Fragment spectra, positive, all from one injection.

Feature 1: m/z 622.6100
m/z: 60.0451 I: 2
m/z: 81.0705 I: 4
m/z: 82.0652 I: 5 ion: C5H8N+
m/z: 184.0736 I: 6
m/z: 236.2368 I: 27 ion: C16H30N+
m/z: 237.2406 I: 7
m/z: 250.2562 I: 4
m/z: 252.2680 I: 10 ion: C17H34N+
m/z: 264.2283 I: 3
m/z: 264.2416 I: 5
m/z: 264.2679 I: 100 ion: C18H34N+
m/z: 265.2712 I: 23
m/z: 282.2782 I: 13 ion: C18H36NO+
m/z: 283.2863 I: 3
m/z: 340.3621 I: 3
m/z: 343.2285 I: 3
m/z: 604.5997 I: 4 ion: C40H78NO2+ loss of H2O
m/z: 605.6179 I: 4
Assignment: Level 3: Cer 18:1;O2/22:0 | C40H79NO3 | [M+H]+. Double-bond positions are not determined. Retention time: 6.5 min.

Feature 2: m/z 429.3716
m/z: 57.0702 I: 10 ion: C4H9+
m/z: 69.0700 I: 2
m/z: 71.0857 I: 8 ion: C5H11+
m/z: 81.0699 I: 3
m/z: 85.1011 I: 5 ion: C6H13+
m/z: 95.0854 I: 3
m/z: 109.1011 I: 3
m/z: 149.0960 I: 7 ion: C10H13O+
m/z: 163.1115 I: 14 ion: C11H15O+
m/z: 164.0831 I: 17 ion: C10H12O2+•
m/z: 165.0908 I: 100 ion: C10H13O2+
m/z: 166.0942 I: 10
m/z: 175.1116 I: 4 ion: C12H15O+
m/z: 177.0909 I: 8 ion: C11H13O2+
m/z: 191.1065 I: 8 ion: C12H15O2+
m/z: 205.1222 I: 12 ion: C13H17O2+
m/z: 219.1375 I: 4 ion: C14H19O2+
m/z: 429.3724 I: 14 ion: C29H49O2+ (precursor)
Assignment: Composition C29H49O2+; not identified further. Class: Prenol lipids. Retention time: 6.6 min.
Chance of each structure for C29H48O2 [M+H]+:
  Cc1c(C)c2c(c(C)c1O)CCC(C)(C=CCC(C)CCCC(C)CCCC(C)C)O2: 0.26
  none of these: 0.74

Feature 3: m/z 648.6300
m/z: 56.0501 I: 1
m/z: 81.0706 I: 3
m/z: 82.0652 I: 4 ion: C5H8N+
m/z: 95.0860 I: 1
m/z: 121.1020 I: 1
m/z: 184.0731 I: 9
m/z: 250.2525 I: 7 ion: C17H32N+
m/z: 262.2128 I: 3
m/z: 262.2521 I: 100 ion: C18H32N+
m/z: 263.2557 I: 22
m/z: 264.2677 I: 9 ion: C18H34N+
m/z: 280.2625 I: 11 ion: C18H34NO+
m/z: 281.2701 I: 3
m/z: 368.3950 I: 1
m/z: 612.6102 I: 1
m/z: 630.6266 I: 1
m/z: 631.6315 I: 2
Assignment: C42H82NO3+; most likely C42H81NO3 as [M+H]+. No structure assigned. Retention time: 6.7 min.

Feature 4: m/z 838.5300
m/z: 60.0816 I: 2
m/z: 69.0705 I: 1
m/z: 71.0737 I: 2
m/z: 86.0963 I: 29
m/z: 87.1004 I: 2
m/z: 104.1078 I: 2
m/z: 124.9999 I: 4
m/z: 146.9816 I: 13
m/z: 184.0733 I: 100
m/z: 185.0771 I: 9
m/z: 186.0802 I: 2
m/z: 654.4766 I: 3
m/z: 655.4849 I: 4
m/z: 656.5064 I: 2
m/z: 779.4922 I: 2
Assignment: No annotation. Retention time: 6.8 min.

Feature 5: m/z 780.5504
m/z: 57.0703 I: 6 ion: C4H9+
m/z: 67.0544 I: 7 ion: C5H7+
m/z: 71.0731 I: 3
m/z: 71.0857 I: 5 ion: C5H11+
m/z: 81.0699 I: 11 ion: C6H9+
m/z: 83.0856 I: 3
m/z: 85.1012 I: 3
m/z: 86.0964 I: 51 ion: C5H12N+
m/z: 95.0854 I: 10 ion: C7H11+
m/z: 109.1011 I: 5 ion: C8H13+
m/z: 146.9817 I: 100 ion: C2H5NaO4P+
m/z: 184.0732 I: 44
m/z: 575.5035 I: 5
m/z: 597.4844 I: 19
m/z: 598.4879 I: 9
m/z: 721.4766 I: 8 ion: C39H71NaO8P+ loss of C3H9N
m/z: 722.4805 I: 4
m/z: 780.5501 I: 5 ion: C42H80NNaO8P+ (precursor)
Assignment: Composition C42H80NNaO8P+; not identified further. Class: Glycerophospholipids. Retention time: 6.9 min.

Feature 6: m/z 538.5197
m/z: 56.0498 I: 2
m/z: 60.0447 I: 1
m/z: 67.0544 I: 1
m/z: 81.0699 I: 1
m/z: 82.0651 I: 4
m/z: 93.0698 I: 1
m/z: 95.0853 I: 2
m/z: 121.1011 I: 1
m/z: 236.2368 I: 5 ion: C16H30N+
m/z: 252.2679 I: 10 ion: C17H34N+
m/z: 253.2716 I: 2
m/z: 256.2671 I: 2
m/z: 264.2678 I: 100 ion: C18H34N+
m/z: 265.2711 I: 22
m/z: 282.2780 I: 11 ion: C18H36NO+
m/z: 283.2815 I: 3
m/z: 520.5093 I: 4
m/z: 521.5121 I: 2
Assignment: Cer 18:1;O2/16:0, C34H67NO3, [M+H]+; ceramide by its class-specific fragments. Double-bond positions are not determined. Retention time: 7.0 min.

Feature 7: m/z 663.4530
m/z: 57.0703 I: 25
m/z: 147.1167 I: 3
m/z: 327.0770 I: 27 ion: C18H16O4P+
m/z: 328.0803 I: 5
m/z: 383.1403 I: 45 ion: C22H24O4P+
m/z: 384.1436 I: 12
m/z: 439.2029 I: 62 ion: C26H32O4P+
m/z: 440.2063 I: 20
m/z: 441.2078 I: 2
m/z: 495.2657 I: 100 ion: C30H40O4P+
m/z: 496.2689 I: 36
m/z: 497.2721 I: 4
m/z: 551.3286 I: 48 ion: C34H48O4P+
m/z: 552.3319 I: 21
m/z: 553.3327 I: 2
m/z: 607.3901 I: 26 ion: C38H56O4P+ loss of C4H8
m/z: 608.3934 I: 12
m/z: 663.4522 I: 4 ion: C42H64O4P+ (precursor)
Assignment: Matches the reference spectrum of Tris(2,4-di-tert-butylphenyl)phosphate. Formula C42H63O4P, ion [M+H]+, structure CC(C)(C)c1cc(C(C)(C)C)ccc1OP(=O)(Oc1ccc(C(C)(C)C)cc1C(C)(C)C)Oc1ccc(C(C)(C)C)cc1C(C)(C)C. Class: Organic acids and derivatives / Organic phosphoric acids and derivatives. Retention time: 7.2 min.

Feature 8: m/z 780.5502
m/z: 57.0703 I: 6 ion: C4H9+
m/z: 67.0545 I: 7 ion: C5H7+
m/z: 71.0731 I: 3
m/z: 71.0857 I: 5 ion: C5H11+
m/z: 81.0699 I: 10 ion: C6H9+
m/z: 83.0855 I: 3
m/z: 85.1011 I: 3
m/z: 86.0964 I: 48 ion: C5H12N+
m/z: 95.0854 I: 9 ion: C7H11+
m/z: 109.1012 I: 5 ion: C8H13+
m/z: 146.9818 I: 100 ion: C2H5NaO4P+
m/z: 184.0733 I: 48
m/z: 575.5026 I: 5
m/z: 597.4843 I: 15
m/z: 598.4875 I: 7
m/z: 721.4772 I: 5 ion: C39H71NaO8P+ loss of C3H9N
m/z: 722.4787 I: 4
m/z: 780.5484 I: 4 ion: C42H80NNaO8P+ (precursor)
Assignment: C42H80NNaO8P+; most likely C42H80NO8P as [M+Na]+. No structure assigned. Class: Glycerophospholipids. Retention time: 7.2 min.

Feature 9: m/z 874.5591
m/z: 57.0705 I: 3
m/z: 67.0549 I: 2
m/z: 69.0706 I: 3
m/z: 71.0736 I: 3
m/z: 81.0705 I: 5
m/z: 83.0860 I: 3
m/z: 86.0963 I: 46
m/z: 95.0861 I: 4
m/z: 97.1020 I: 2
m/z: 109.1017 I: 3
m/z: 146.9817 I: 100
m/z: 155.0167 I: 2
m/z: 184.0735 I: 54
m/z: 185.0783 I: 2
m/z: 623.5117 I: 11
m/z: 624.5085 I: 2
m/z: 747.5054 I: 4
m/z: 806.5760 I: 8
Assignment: Unknown. Retention time: 7.3 min.

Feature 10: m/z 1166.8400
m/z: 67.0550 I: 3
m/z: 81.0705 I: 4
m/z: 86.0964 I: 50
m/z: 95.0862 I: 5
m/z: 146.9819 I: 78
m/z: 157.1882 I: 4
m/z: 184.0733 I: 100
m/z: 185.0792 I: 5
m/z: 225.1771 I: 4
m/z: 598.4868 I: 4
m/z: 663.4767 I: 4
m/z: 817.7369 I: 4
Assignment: Not annotated. Retention time: 7.4 min.

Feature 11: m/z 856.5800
m/z: 57.0702 I: 8 ion: C4H9+
m/z: 67.0545 I: 7 ion: C5H7+
m/z: 71.0737 I: 4
m/z: 71.0857 I: 6 ion: C5H11+
m/z: 79.0549 I: 4 ion: C6H7+
m/z: 81.0700 I: 8 ion: C6H9+
m/z: 86.0964 I: 69 ion: C5H12N+
m/z: 87.1007 I: 3
m/z: 91.0543 I: 5 ion: C7H7+
m/z: 93.0706 I: 4 ion: C7H9+
m/z: 95.0855 I: 8 ion: C7H11+
m/z: 105.0711 I: 4
m/z: 119.0870 I: 4
m/z: 146.9817 I: 100 ion: C2H5NaO4P+
m/z: 184.0734 I: 22
m/z: 673.5162 I: 19
m/z: 674.5216 I: 10
m/z: 797.5035 I: 5
Assignment: Lipid PC 40:6 (C48H84NO8P, [M+Na]+); chains and positions are not fixed. Retention time: 7.4 min.

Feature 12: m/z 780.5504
m/z: 57.0703 I: 6 ion: C4H9+
m/z: 67.0545 I: 8 ion: C5H7+
m/z: 69.0701 I: 3
m/z: 71.0731 I: 4
m/z: 71.0857 I: 5 ion: C5H11+
m/z: 81.0699 I: 10 ion: C6H9+
m/z: 83.0855 I: 3
m/z: 86.0964 I: 49 ion: C5H12N+
m/z: 95.0854 I: 10 ion: C7H11+
m/z: 109.1012 I: 5 ion: C8H13+
m/z: 146.9817 I: 100 ion: C2H5NaO4P+
m/z: 184.0733 I: 43
m/z: 575.5032 I: 5
m/z: 597.4844 I: 19
m/z: 598.4876 I: 9
m/z: 721.4770 I: 9 ion: C39H71NaO8P+ loss of C3H9N
m/z: 722.4803 I: 4
m/z: 780.5522 I: 5 ion: C42H80NNaO8P+ (precursor)
Assignment: C42H80NNaO8P+; most likely C42H80NO8P as [M+Na]+. No structure assigned. Class: Glycerophospholipids. Retention time: 7.6 min.

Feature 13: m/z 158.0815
m/z: 56.0499 I: 6 ion: C3H6N+
m/z: 64.9777 I: 8
m/z: 69.0700 I: 3
m/z: 70.0653 I: 2
m/z: 72.0810 I: 2
m/z: 73.0286 I: 100 ion: C3H5O2+ loss of C4H7NO
m/z: 74.0318 I: 3
m/z: 86.0600 I: 26 ion: C4H8NO+ loss of C3H4O2
m/z: 86.0963 I: 16 ion: C5H12N+ loss of C2O3
m/z: 88.1120 I: 1
m/z: 90.9765 I: 12
m/z: 102.0549 I: 5 ion: C4H8NO2+ loss of C3H4O
m/z: 102.0913 I: 2
m/z: 112.0755 I: 4 ion: C6H10NO+ loss of CH2O2
m/z: 112.1120 I: 27
m/z: 113.1153 I: 3
m/z: 130.1226 I: 2
m/z: 158.0811 I: 71 ion: C7H12NO3+ (precursor)
Assignment: Composition C7H12NO3+; not identified further. Retention time: 7.6 min.

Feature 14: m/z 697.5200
m/z: 71.0737 I: 7
m/z: 86.0964 I: 100 ion: C5H12N+
m/z: 87.1005 I: 8
m/z: 104.1073 I: 3
m/z: 146.9817 I: 78 ion: C2H5NaO4P+
m/z: 184.0732 I: 51
m/z: 185.0776 I: 2
m/z: 280.2668 I: 3
m/z: 474.4748 I: 5
m/z: 514.3882 I: 4
m/z: 514.4598 I: 97
m/z: 515.3887 I: 3
m/z: 515.4631 I: 41
m/z: 516.4744 I: 4
m/z: 638.4506 I: 58 ion: C34H66NNaO6P+ loss of C3H9N
m/z: 639.4545 I: 29
m/z: 640.4686 I: 3
m/z: 697.5270 I: 16 ion: C37H75N2NaO6P+ (precursor)
Assignment: C37H75N2NaO6P+; most likely C37H75N2O6P as [M+Na]+. No structure assigned. Retention time: 7.7 min.

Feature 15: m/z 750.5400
m/z: 57.0703 I: 13 ion: C4H9+
m/z: 67.0544 I: 23 ion: C5H7+
m/z: 69.0701 I: 14 ion: C5H9+
m/z: 79.0543 I: 17 ion: C6H7+
m/z: 81.0699 I: 25 ion: C6H9+
m/z: 86.0963 I: 36 ion: C5H12N+
m/z: 91.0541 I: 18 ion: C7H7+
m/z: 93.0698 I: 21 ion: C7H9+
m/z: 95.0854 I: 24 ion: C7H11+
m/z: 105.0697 I: 14 ion: C8H9+
m/z: 107.0854 I: 12 ion: C8H11+
m/z: 119.0854 I: 17 ion: C9H11+
m/z: 121.1011 I: 12 ion: C9H13+
m/z: 146.9817 I: 12
m/z: 184.0732 I: 100 ion: C5H15NO4P+
m/z: 361.2731 I: 33 ion: C23H37O3+
m/z: 387.2888 I: 12 ion: C25H39O3+
m/z: 390.2762 I: 13 ion: C20H41NO4P+
Assignment: Composition C43H77NO7P+; not identified further. Class: Glycerophospholipids. Retention time: 7.7 min.

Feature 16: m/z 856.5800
m/z: 60.0811 I: 3
m/z: 67.0546 I: 3
m/z: 71.0730 I: 3
m/z: 81.0699 I: 3
m/z: 84.0808 I: 3
m/z: 86.0964 I: 42 ion: C5H12N+
m/z: 95.0854 I: 3
m/z: 104.1069 I: 7 ion: C5H14NO+
m/z: 124.9998 I: 7 ion: C2H6O4P+
m/z: 129.1024 I: 4
m/z: 146.9817 I: 21
m/z: 163.0150 I: 3
m/z: 184.0733 I: 100 ion: C5H15NO4P+
m/z: 185.0771 I: 6
m/z: 283.9970 I: 4
m/z: 478.3276 I: 3
m/z: 502.3301 I: 7
m/z: 673.5162 I: 4
Assignment: Lipid PC 42:9 (C50H82NO8P, [M+H]+); chains and positions are not fixed. Retention time: 7.7 min.

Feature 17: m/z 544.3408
m/z: 60.0811 I: 2
m/z: 86.0964 I: 12 ion: C5H12N+
m/z: 104.1069 I: 12 ion: C5H14NO+
m/z: 124.9998 I: 5 ion: C2H6O4P+
m/z: 146.9816 I: 1
m/z: 184.0733 I: 100 ion: C5H15NO4P+
m/z: 185.0768 I: 6
m/z: 544.3397 I: 1 ion: C28H51NO7P+ (precursor)
Assignment: LPC 20:4, C28H50NO7P, [M+H]+; lysophosphatidylcholine by its class-specific fragments. Retention time: 7.7 min.

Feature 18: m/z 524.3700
m/z: 57.0705 I: 2
m/z: 60.0812 I: 3
m/z: 67.0548 I: 4
m/z: 81.0704 I: 2
m/z: 86.0964 I: 20 ion: C5H12N+
m/z: 93.0703 I: 1
m/z: 95.0863 I: 4
m/z: 104.1069 I: 75 ion: C5H14NO+
m/z: 105.1112 I: 5
m/z: 119.0865 I: 2
m/z: 123.1178 I: 2
m/z: 125.0012 I: 5
m/z: 184.0732 I: 100 ion: C5H15NO4P+
m/z: 185.0774 I: 7
m/z: 341.3063 I: 3
m/z: 385.2724 I: 6 ion: C18H42O6P+
m/z: 506.3721 I: 6
m/z: 524.3707 I: 14 ion: C26H55NO7P+ (precursor)
Assignment: LPC 18:0, C26H54NO7P, [M+H]+; lysophosphatidylcholine by its class-specific fragments. Retention time: 7.8 min.

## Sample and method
Species: Homo sapiens
MS platform: Q Exactive
Preparation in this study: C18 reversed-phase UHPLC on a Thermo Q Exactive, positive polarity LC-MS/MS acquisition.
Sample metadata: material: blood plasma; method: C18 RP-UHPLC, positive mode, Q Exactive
Dataset: ONR HumanStudy
Accession: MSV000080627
